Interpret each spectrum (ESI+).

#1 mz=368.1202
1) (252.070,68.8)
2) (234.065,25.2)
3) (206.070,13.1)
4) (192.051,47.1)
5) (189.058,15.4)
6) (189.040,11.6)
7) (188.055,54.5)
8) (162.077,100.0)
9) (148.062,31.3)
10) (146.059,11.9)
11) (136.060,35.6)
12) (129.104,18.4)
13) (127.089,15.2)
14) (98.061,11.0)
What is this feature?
C14H18N5O7+; most likely C14H17N5O7 as [M+H]+. No structure assigned. Likely class: Purine nucleosides. RT = 2.5 min.
Possible structures for C14H17N5O7 [M+H]+ (probability): O=C(O)CC(Nc1ncnc2c1ncn2C1CC(O)C(CO)O1)C(=O)O (in silico): 0.23; none of these: 0.77
Fragment ions: m/z 206.070 C13H8N3+; m/z 188.055 C7H10NO5+; m/z 162.077 C7H8N5+; m/z 148.062 C6H6N5+; m/z 146.059 C9H8NO+; m/z 136.060 C4H10NO4+

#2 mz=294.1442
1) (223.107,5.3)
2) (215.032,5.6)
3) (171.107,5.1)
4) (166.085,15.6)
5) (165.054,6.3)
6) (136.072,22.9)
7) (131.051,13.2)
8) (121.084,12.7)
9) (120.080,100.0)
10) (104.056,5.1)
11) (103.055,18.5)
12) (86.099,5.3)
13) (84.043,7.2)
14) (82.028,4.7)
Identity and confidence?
C14H20N3O4+; most likely C14H19N3O4 as [M+H]+. No structure assigned. Likely class: Carboxylic acids and derivatives. RT = 2.7 min.
Possible structures for C14H19N3O4 [M+H]+ (probability): Phe-Gln, NC(=O)CCC(NC(=O)C(N)Cc1ccccc1)C(=O)O: 0.15; NCC(=O)NCCC(=O)NC(Cc1ccccc1)C(=O)O: 0.08; Ala-Gly-Phe, CC(N)C(=O)NCC(=O)NC(Cc1ccccc1)C(=O)O: 0.06; NC(=O)C(Cc1ccccc1)NC(=O)CCC(N)C(=O)O: 0.04; none of these: 0.67
Fragment ions: m/z 223.107 C11H15N2O3+ loss of C3H5NO; m/z 166.085 C9H12NO2+; m/z 165.054 C9H9O3+; m/z 136.072 C3H10N3O3+; m/z 120.080 C8H10N+; m/z 84.043 C4H6NO+; m/z 82.028 C4H4NO+

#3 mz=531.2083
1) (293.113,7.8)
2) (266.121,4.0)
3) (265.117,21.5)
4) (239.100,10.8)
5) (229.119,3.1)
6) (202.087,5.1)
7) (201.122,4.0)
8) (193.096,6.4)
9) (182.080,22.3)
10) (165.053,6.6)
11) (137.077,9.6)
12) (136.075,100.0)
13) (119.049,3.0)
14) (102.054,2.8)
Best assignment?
C25H31N4O9+; most likely C25H30N4O9 as [M+H]+. No structure assigned. Likely class: Polypeptides. RT = 2.9 min.
Possible structures for C25H30N4O9 [M+H]+ (probability): NC(Cc1ccc(O)cc1)C(=O)NC(CCC(=O)O)C(=O)NCC(=O)NC(Cc1ccc(O)cc1)C(=O)O (in silico): 0.21; none of these: 0.79
Fragment ions: m/z 293.113 C14H17N2O5+; m/z 265.117 C13H17N2O4+; m/z 202.087 C12H12NO2+; m/z 201.122 C9H17N2O3+; m/z 193.096 C10H13N2O2+; m/z 182.080 C9H12NO3+; m/z 165.053 C9H9O3+; m/z 136.075 C8H10NO+

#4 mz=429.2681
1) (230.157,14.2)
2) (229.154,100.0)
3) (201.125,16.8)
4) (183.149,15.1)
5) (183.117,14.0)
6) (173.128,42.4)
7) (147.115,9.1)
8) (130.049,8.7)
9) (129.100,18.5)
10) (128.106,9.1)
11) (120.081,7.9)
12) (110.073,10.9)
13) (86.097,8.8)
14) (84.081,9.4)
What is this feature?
C20H37N4O6+; most likely C20H36N4O6 as [M+H]+. No structure assigned. RT = 3.6 min.
Fragment ions: m/z 229.154 C11H21N2O3+; m/z 201.125 C12H15N3+•; m/z 183.149 C10H19N2O+; m/z 183.117 C14H15+; m/z 173.128 C8H17N2O2+; m/z 130.049 C5H8NO3+; m/z 128.106 C7H14NO+; m/z 120.081 C8H10N+; m/z 86.097 C5H12N+; m/z 84.081 C5H10N+

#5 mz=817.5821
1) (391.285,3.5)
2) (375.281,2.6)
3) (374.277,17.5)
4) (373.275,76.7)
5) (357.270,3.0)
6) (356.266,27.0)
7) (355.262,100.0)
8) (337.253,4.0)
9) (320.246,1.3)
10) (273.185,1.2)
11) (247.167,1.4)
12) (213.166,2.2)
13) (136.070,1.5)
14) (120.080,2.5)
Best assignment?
Ion formula C48H81O10+; adduct and structure open. Likely class: Steroids and steroid derivatives. RT = 5.4 min.
Possible structures for C24H40O5 [2M+H]+ (probability): cholic acid, CC(CCC(=O)O)C1CCC2C3C(O)CC4CC(O)CCC4(C)C3CC(O)C12C: 0.30; none of these: 0.70
Fragment ions: m/z 373.275 C24H37O3+; m/z 355.262 C24H35O2+

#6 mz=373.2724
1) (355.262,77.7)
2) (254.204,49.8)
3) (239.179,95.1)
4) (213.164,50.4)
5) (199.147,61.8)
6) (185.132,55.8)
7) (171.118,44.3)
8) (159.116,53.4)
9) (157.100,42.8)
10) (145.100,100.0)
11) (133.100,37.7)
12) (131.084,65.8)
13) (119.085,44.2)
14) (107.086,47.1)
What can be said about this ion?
Ion formula C24H37O3+; adduct and structure open. Likely class: Steroids and steroid derivatives. Co-elutes with scan 5, which gives this ion as a fragment: possibly formed in the source. RT = 5.4 min.
Fragment ions: m/z 355.262 C24H35O2+ loss of H2O; m/z 239.179 C18H23+; m/z 213.164 C16H21+; m/z 199.147 C15H19+; m/z 185.132 C14H17+; m/z 171.118 C13H15+; m/z 159.116 C12H15+; m/z 157.100 C12H13+; m/z 145.100 C11H13+; m/z 133.100 C10H13+; m/z 119.085 C9H11+; m/z 107.086 C8H11+

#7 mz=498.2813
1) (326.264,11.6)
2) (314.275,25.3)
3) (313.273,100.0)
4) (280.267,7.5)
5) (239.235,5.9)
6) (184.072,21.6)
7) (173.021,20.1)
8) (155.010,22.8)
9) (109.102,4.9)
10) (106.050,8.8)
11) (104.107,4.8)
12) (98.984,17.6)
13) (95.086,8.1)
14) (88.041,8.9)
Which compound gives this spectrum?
Ion formula C22H45NO9P+; adduct and structure open. Likely class: Glycerophospholipids. RT = 6.5 min.
Fragment ions: m/z 313.273 C19H37O3+; m/z 239.235 C16H31O+; m/z 184.072 C5H15NO4P+; m/z 173.021 C3H10O6P+; m/z 155.010 C3H8O5P+; m/z 109.102 C8H13+; m/z 106.050 C3H8NO3+; m/z 104.107 C5H14NO+; m/z 98.984 H4O4P+; m/z 95.086 C7H11+

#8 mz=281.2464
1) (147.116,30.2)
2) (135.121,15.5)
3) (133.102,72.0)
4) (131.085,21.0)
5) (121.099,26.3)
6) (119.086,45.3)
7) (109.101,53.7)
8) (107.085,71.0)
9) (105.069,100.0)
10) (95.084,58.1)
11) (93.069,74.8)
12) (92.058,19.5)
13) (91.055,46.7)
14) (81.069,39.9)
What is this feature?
Ion formula C18H33O2+; adduct and structure open. RT = 8.3 min.
Fragment ions: m/z 147.116 C11H15+; m/z 133.102 C10H13+; m/z 131.085 C10H11+; m/z 119.086 C9H11+; m/z 109.101 C8H13+; m/z 107.085 C8H11+; m/z 105.069 C8H9+; m/z 93.069 C7H9+; m/z 91.055 C7H7+; m/z 81.069 C6H9+

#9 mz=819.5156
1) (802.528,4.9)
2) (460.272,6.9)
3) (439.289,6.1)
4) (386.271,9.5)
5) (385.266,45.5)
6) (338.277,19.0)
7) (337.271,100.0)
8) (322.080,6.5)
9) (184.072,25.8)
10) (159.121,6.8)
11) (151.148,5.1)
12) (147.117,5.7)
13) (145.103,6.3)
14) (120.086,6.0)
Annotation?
Ion formula C46H76O10P+; adduct and structure open. This ion alone may not settle the call. RT = 8.4 min.
Fragment ions: m/z 337.271 C21H37O3+; m/z 184.072 C9H12O4+•; m/z 151.148 C11H19+; m/z 147.117 C11H15+

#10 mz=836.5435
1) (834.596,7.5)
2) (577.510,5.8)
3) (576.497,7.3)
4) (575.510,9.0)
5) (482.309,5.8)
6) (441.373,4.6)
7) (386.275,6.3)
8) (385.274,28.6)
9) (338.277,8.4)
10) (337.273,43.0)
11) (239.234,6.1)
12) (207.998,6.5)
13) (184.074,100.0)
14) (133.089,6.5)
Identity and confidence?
[M+H]+ of PS 40:6, C46H78NO10P. RT = 8.5 min.
Fragment ions: m/z 576.497 C36H66NO4+; m/z 482.309 C26H44NO7+; m/z 441.373 C30H49O2+; m/z 385.274 C25H37O3+; m/z 337.273 C21H37O3+; m/z 184.074 C5H15NO4P+

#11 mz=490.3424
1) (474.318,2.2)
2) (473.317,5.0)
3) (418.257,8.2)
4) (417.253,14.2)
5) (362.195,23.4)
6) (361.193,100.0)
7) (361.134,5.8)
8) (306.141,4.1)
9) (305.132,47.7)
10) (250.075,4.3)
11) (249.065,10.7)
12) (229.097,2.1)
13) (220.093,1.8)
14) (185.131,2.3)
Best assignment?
Ion formula C29H49NO3P+; adduct and structure open. This ion alone may not settle the call. RT = 9.5 min.
Fragment ions: m/z 473.317 C29H46O3P+ loss of NH3; m/z 417.253 C25H38O3P+ loss of C4H11N; m/z 361.193 C21H30O3P+

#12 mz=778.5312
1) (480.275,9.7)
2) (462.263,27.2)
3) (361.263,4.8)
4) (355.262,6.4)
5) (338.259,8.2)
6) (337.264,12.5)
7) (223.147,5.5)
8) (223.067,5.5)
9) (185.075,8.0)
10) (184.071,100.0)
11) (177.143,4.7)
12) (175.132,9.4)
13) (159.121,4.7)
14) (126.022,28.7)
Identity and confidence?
phosphatidylcholine; PC 36:6; C44H76NO8P; [M+H]+. Only the total of carbons and double bonds is known. RT = 9.6 min.
Fragment ions: m/z 462.263 C22H41NO7P+; m/z 223.147 C17H19+; m/z 175.132 C9H19O3+

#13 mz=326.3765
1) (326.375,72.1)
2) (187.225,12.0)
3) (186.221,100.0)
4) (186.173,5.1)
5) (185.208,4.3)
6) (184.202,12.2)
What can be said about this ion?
Ion formula C22H48N+; adduct and structure open. Likely class: Organonitrogen compounds. RT = 9.8 min.
Fragment ions: m/z 326.375 C22H48N+ precursor; m/z 186.221 C12H28N+

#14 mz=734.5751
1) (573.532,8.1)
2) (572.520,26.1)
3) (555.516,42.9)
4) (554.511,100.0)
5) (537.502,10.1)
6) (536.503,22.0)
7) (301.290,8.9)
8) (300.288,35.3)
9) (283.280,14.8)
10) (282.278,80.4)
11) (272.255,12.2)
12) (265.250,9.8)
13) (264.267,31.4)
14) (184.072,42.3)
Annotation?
C40H79NO10, [M+H]+: HexCer 34:0;O4 or an isomer (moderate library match). (hexosylceramide). RT = 9.9 min.
Fragment ions: m/z 572.520 C34H70NO5+; m/z 554.511 C34H68NO4+; m/z 536.503 C34H66NO3+; m/z 300.288 C18H38NO2+; m/z 282.278 C18H36NO+; m/z 265.250 C18H33O+; m/z 264.267 C18H34N+

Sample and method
Sample origin: Mus musculus
Acquired on: maXis
Study design: Antibiotic-treated mice were gavaged with individual bile acids (glycocholic, taurocholic, tyrosocholic, or a phenylalanocholic/leucocholic/tyrosocholic mix) or vehicle. Tissues and blood from many body sites were profiled by LC-MS to map bile acid distribution.
Sample: method: C18 reverse phase, ESI positive, maXis Impact HD; extract: methanol-water (7:3); health: healthy; background: antibiotic treated (ampicillin, vancomycin, neomycin, metronidazole); treatment: gavage of phenylalanocholic, leucocholic and tyrosocholic acid mix; material: jejunum
Dataset: Antibiotic Mice All Tissue
Keywords: Antibiotics, Bile Acids, Mice tissue
